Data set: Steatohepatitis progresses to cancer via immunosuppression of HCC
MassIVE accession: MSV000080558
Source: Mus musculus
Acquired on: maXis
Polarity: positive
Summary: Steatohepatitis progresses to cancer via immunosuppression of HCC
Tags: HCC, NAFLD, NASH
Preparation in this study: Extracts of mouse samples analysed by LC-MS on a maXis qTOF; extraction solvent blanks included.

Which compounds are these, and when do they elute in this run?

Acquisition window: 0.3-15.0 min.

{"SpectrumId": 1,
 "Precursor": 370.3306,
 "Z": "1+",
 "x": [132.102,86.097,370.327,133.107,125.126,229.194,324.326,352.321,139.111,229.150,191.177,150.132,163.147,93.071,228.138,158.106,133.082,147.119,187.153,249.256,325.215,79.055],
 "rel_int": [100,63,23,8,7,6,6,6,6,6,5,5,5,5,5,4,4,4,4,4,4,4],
 "ann": ["C6H14NO2+","C5H12N+","C22H44NO3+ (precursor)","","","","C21H42NO+","C22H42NO2+","C9H15O+","","C14H23+","","C12H19+","C7H9+","","","","","","","",""]}
-> Ion C22H44NO3+, likely [M+H]+ of C22H43NO3; structure open. Likely class: Carboxylic acids and derivatives. RT = 612 s.
Possible structures for C22H43NO3 [M+H]+ (probability): 0.37 Leu-C16:0, CCCCCCCCCCCCCCCC(=O)NC(CC(C)C)C(=O)O; 0.15 N-Palmitoyl isoleucine, CCCCCCCCCCCCCCCC(=O)NC(C(=O)O)C(C)CC; 0.48 something else

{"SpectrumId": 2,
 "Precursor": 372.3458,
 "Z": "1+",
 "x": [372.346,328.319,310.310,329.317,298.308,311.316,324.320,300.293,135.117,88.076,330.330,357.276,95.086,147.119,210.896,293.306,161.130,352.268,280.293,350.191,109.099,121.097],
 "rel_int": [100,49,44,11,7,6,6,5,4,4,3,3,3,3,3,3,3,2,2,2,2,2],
 "ann": ["C22H46NO3+ (precursor)","C20H42NO2+","C20H40NO+","","C19H40NO+","","","","C10H15+","C4H10NO+","","","C7H11+","","","","","","","","C8H13+",""]}
-> Composition C22H46NO3+; not identified further. RT = 493 s

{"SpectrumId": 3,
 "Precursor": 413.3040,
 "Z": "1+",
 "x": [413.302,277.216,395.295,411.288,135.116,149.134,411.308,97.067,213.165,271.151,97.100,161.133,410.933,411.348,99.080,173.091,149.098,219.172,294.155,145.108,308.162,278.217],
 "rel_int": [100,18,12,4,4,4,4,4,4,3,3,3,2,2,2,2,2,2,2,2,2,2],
 "ann": ["C27H41O3+ (precursor)","C18H29O2+","C27H39O2+","","C10H15+","","","","C16H21+","","C7H13+","C12H17+","","","C6H11O+","","","C15H23O+","","","",""]}
-> Composition C27H41O3+; not identified further. RT = 534 s.
Possible structures (probability): 0.07 CC(CCC1OC1(C)C)C1CCC2C3C4OC4C4=CC(=O)CCC4(C)C3CCC12C as [M+H]+; 0.06 CC(C)C(=O)CCC(C)C1CCC2C3C4OC4C4=CC(=O)CCC4(C)C3CCC12C as [M+H]+; 0.06 CC(CCCC(C)C1CCC2C3C(O)CC4=CC(=O)CCC4(C)C3CCC12C)C(=O)O as [M+H-H2O]+; 0.05 CC(CCCC(C)C1CCC2C3CC=C4C=C(O)C=CC4(C)C3CCC12C)C(=O)O as [M+H]+; 0.76 something else

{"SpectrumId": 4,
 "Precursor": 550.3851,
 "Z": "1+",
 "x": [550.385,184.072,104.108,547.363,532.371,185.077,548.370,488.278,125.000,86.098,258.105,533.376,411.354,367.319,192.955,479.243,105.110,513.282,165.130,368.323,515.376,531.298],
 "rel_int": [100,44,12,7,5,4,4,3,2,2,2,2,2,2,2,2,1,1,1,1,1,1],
 "ann": ["C28H57NO7P+ (precursor)","C5H15NO4P+","C5H14NO+","","C28H55NO6P+","","","","C2H6O4P+","C5H12N+","","","","","","","","","","","",""]}
-> [M+H]+ of LPC 20:1, C28H56NO7P. RT = 513 s

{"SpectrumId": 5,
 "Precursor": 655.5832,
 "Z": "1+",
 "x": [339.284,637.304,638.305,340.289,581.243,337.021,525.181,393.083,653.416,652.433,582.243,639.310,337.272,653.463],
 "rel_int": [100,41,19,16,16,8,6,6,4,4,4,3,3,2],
 "ann": ["C19H40NaO3+","","","","","","","","","","","","",""]}
-> Composition C38H80NaO6+; not identified further. RT = 615 s
